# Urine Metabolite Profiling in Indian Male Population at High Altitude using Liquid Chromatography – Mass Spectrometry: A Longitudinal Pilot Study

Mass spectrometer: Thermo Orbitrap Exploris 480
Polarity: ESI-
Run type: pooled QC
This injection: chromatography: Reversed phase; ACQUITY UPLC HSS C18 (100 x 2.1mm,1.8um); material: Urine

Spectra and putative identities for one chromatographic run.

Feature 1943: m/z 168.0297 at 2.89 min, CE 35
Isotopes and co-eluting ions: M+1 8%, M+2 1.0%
67.0188|999 C4H3O- from *c1ccco1, 68.0141|37 C3H2NO-, 68.0222|38, 95.0135|71 C5H3O2- from *C(=O)c1ccco1, 100.0038|56 C3H2NO3- (C4H4O lost), 124.0402|571 C6H6NO2- (CO2 lost), 124.0594|82, 168.0299|919 precursor
Annotation: Putatively N-(2-furoyl)glycine (C7H7NO4, [M-H]-): N(CC(=O)O)C(=O)c1ccco1. (Organic acids and derivatives / Carboxylic acids and derivatives)

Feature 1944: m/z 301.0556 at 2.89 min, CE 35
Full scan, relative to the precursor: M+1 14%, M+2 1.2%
59.0137|699 C2H3O2-, 71.0137|296 C3H3O2-, 75.0086|230 C2H3O3-, 85.0293|708 C4H5O2-, 87.0085|180 C3H3O3-, 95.0136|213 C5H3O2-, 99.0084|322 C4H3O3-, 113.0242|873 C5H5O3-, 117.0190|203 C4H5O4-, 125.0242|999 C6H5O3-
Annotation: Composition C12H13O9-; not identified further.

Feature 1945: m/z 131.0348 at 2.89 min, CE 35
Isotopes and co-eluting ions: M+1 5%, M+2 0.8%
87.0449|999 C4H7O2- (CO2 lost), 88.0483|57, 131.0348|160 precursor
Annotation: Ion C5H7O4-, likely [M-H]- of C5H8O4; structure open. Likely class: Fatty Acyls.
Structure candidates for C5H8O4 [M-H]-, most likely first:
0.33 Methylsuccinic acid, CC(CC(=O)O)C(=O)O
0.16 Glutaric acid, O=C(O)CCCC(=O)O
0.51 something else

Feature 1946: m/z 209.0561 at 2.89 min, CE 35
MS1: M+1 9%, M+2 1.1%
108.0452|999 C6H6NO-, 109.0486|68, 123.0561|69 C6H7N2O- (C3H2O3 lost), 129.0191|75 C5H5O4- (C4H4N2 lost), 138.0557|92 C7H8NO2- (C2HNO2 lost), 165.0665|239 C8H9N2O2- (CO2 lost), 209.0562|158 precursor
Annotation: Ion C9H9N2O4-, likely [M-H]- of C9H10N2O4; structure open. Likely class: Carboxylic acids and derivatives.

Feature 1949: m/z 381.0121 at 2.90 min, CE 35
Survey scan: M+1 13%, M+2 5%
96.9598|63 HO4S-, 113.0242|118 C5H5O3-, 125.0242|270 C6H5O3-, 175.0245|72 C6H7O6-, 204.9807|999 C6H5O6S-, 205.9844|58, 301.0560|264 C12H13O9- (SO3 lost)
Annotation: Ion C12H13O12S-, likely [M-H]- of C12H14O12S; structure open. Likely class: Organooxygen compounds.

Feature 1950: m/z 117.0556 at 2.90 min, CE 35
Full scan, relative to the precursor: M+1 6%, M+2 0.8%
59.0137|420 C2H3O2- (C3H6O lost), 71.0501|225 C4H7O- (CH2O2 lost), 73.0293|999 C3H5O2- (C2H4O lost), 74.0246|34, 117.0555|686 precursor
Annotation: Composition C5H9O3-; not identified further.

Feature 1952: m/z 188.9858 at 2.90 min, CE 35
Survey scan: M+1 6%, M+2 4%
79.9572|50, 109.0293|999 C6H5O2- (SO3 lost), 110.0326|59, 125.0242|49 C6H5O3- (O2S lost), 188.9858|646 precursor
Annotation: Ion C6H5O5S-, likely [M-H]- of C6H6O5S; structure open.
Structure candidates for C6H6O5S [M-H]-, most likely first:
0.08 Pyrocatechol sulfate, O=S(=O)(O)Oc1ccccc1O
0.08 resorcinol sulfate, O=S(=O)(O)Oc1cccc(O)c1
0.04 Quinol sulfate, O=S(=O)(O)Oc1ccc(O)cc1
0.80 something else

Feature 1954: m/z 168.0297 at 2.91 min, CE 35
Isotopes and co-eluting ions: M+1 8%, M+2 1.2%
67.0188|999 C4H3O- from *c1ccco1, 68.0140|32 C3H2NO-, 68.0222|34, 95.0139|37 C5H3O2- from *C(=O)c1ccco1, 96.0453|31 C5H6NO- (C2O3 lost), 100.0037|45 C3H2NO3- (C4H4O lost), 124.0402|585 C6H6NO2- (CO2 lost), 168.0299|896 precursor
Annotation: Neutral formula C7H7NO4 ([M-H]-); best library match N-(2-furoyl)glycine, SMILES O=C(O)CNC(=O)c1ccco1. (Carboxylic acids and derivatives)

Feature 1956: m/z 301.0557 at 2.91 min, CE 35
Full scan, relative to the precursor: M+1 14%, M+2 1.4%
59.0137|534 C2H3O2-, 71.0137|275 C3H3O2-, 75.0086|179 C2H3O3-, 85.0293|657 C4H5O2-, 87.0085|138 C3H3O3-, 95.0136|163 C5H3O2-, 99.0085|255 C4H3O3-, 113.0242|711 C5H5O3-, 117.0190|182 C4H5O4-, 125.0242|999 C6H5O3-
Annotation: Composition C12H13O9-; not identified further.

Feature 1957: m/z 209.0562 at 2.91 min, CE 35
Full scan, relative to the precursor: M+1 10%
108.0452|999 C6H6NO-, 109.0486|67, 123.0561|72 C6H7N2O- (C3H2O3 lost), 129.0013|37, 129.0191|155 C5H5O4- (C4H4N2 lost), 138.0558|83 C7H8NO2- (C2HNO2 lost), 165.0665|255 C8H9N2O2- (CO2 lost), 209.0563|158 precursor
Annotation: Ion C9H9N2O4-, likely [M-H]- of C9H10N2O4; structure open.

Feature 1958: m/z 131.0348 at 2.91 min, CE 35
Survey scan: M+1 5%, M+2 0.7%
87.0449|999 C4H7O2- (CO2 lost), 88.0483|56, 131.0348|152 precursor
Annotation: Ion C5H7O4-, likely [M-H]- of C5H8O4; structure open. Likely class: Fatty Acyls.
Structure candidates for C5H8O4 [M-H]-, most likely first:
0.33 Methylsuccinic acid, CC(CC(=O)O)C(=O)O
0.16 Glutaric acid, O=C(O)CCCC(=O)O
0.51 something else

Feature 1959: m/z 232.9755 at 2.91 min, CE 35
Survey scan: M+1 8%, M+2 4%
109.0293|51 C6H5O2-, 153.0190|999 C7H5O4- (SO3 lost), 154.0224|75, 232.9756|219 precursor
Annotation: Ion C7H5O7S-, likely [M-H]- of C7H6O7S; structure open. Likely class: Organic sulfuric acids and derivatives.
Structure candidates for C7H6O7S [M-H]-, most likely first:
0.37 3,5-Dihydroxybenzoic acid sulfate, O=C(O)c1cc(O)cc(OS(=O)(=O)O)c1
0.05 4-Hydroxy-3-(sulfooxy)benzoic acid, O=C(O)c1ccc(O)c(OS(=O)(=O)O)c1
0.04 O=C(O)c1ccc(OS(=O)(=O)O)c(O)c1
0.54 something else

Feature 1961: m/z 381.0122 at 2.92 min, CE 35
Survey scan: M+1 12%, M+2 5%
96.9599|57 HO4S-, 113.0242|121 C5H5O3-, 125.0242|290 C6H5O3-, 175.0244|75 C6H7O6-, 204.9807|999 C6H5O6S-, 205.9843|68, 301.0558|245 C12H13O9- (SO3 lost)
Annotation: Ion C12H13O12S-, likely [M-H]- of C12H14O12S; structure open. Likely class: Organooxygen compounds.

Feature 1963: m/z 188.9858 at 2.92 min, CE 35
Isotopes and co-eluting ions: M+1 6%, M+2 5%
79.9571|62, 109.0293|999 C6H5O2- (SO3 lost), 110.0327|64, 125.0241|68 C6H5O3- (O2S lost), 188.9859|672 precursor
Annotation: Ion C6H5O5S-, likely [M-H]- of C6H6O5S; structure open.
Structure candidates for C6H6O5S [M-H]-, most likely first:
0.08 Pyrocatechol sulfate, O=S(=O)(O)Oc1ccccc1O
0.08 resorcinol sulfate, O=S(=O)(O)Oc1cccc(O)c1
0.04 Quinol sulfate, O=S(=O)(O)Oc1ccc(O)cc1
0.80 something else

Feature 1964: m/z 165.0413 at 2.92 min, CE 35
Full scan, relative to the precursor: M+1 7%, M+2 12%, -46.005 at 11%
108.0201|119 C4H2N3O- (C2H3NO lost), 108.0453|5, 126.0305|11 C4H4N3O2- (C2HN lost), 165.0414|999 precursor
Annotation: Composition C6H5N4O2-; not identified further.

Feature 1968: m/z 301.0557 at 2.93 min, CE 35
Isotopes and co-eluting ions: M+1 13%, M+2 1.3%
59.0137|620 C2H3O2-, 71.0137|276 C3H3O2-, 75.0086|184 C2H3O3-, 85.0293|613 C4H5O2-, 89.0241|139 C3H5O3-, 95.0136|159 C5H3O2-, 99.0085|289 C4H3O3-, 113.0242|752 C5H5O3-, 117.0191|194 C4H5O4-, 125.0242|999 C6H5O3-
Annotation: Composition C12H13O9-; not identified further.

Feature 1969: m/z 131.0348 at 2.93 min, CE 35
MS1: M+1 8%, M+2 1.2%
87.0449|999 C4H7O2- (CO2 lost), 88.0482|54, 131.0348|153 precursor
Annotation: Ion C5H7O4-, likely [M-H]- of C5H8O4; structure open. Likely class: Fatty Acyls.
Structure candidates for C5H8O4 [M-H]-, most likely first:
0.33 Methylsuccinic acid, CC(CC(=O)O)C(=O)O
0.16 Glutaric acid, O=C(O)CCCC(=O)O
0.51 something else

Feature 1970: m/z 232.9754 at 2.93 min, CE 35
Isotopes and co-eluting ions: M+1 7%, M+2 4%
109.0293|52 C6H5O2-, 153.0190|999 C7H5O4- (SO3 lost), 154.0223|71, 232.9756|212 precursor
Annotation: Ion C7H5O7S-, likely [M-H]- of C7H6O7S; structure open. Likely class: Organic sulfuric acids and derivatives.
Structure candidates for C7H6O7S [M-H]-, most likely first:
0.37 3,5-Dihydroxybenzoic acid sulfate, O=C(O)c1cc(O)cc(OS(=O)(=O)O)c1
0.05 4-Hydroxy-3-(sulfooxy)benzoic acid, O=C(O)c1ccc(O)c(OS(=O)(=O)O)c1
0.04 O=C(O)c1ccc(OS(=O)(=O)O)c(O)c1
0.54 something else

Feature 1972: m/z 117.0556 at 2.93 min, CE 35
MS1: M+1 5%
59.0137|430 C2H3O2- (C3H6O lost), 71.0501|207 C4H7O- (CH2O2 lost), 73.0293|999 C3H5O2- (C2H4O lost), 74.0327|31, 117.0555|621 precursor
Annotation: Composition C5H9O3-; not identified further.

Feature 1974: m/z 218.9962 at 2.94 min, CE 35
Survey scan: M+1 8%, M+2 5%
79.9572|639, 80.9650|214 HO3S-, 124.0164|292 C6H4O3-•, 139.0398|719 C7H7O3- (SO3 lost), 140.0434|47, 203.9729|516 C6H4O6S-•, 204.9761|39, 218.9963|999 precursor
Annotation: Ion C7H7O6S-, likely [M-H]- of C7H8O6S; structure open.
Structure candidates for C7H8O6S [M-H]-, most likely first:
0.13 COc1cc(OS(=O)(=O)O)ccc1O (in silico)
0.09 (4-hydroxy-2-methoxyphenyl) hydrogen sulfate, COc1cc(O)ccc1OS(=O)(=O)O
0.06 2-methylpyrogallol sulfate, COc1c(O)cccc1OS(=O)(=O)O
0.72 something else
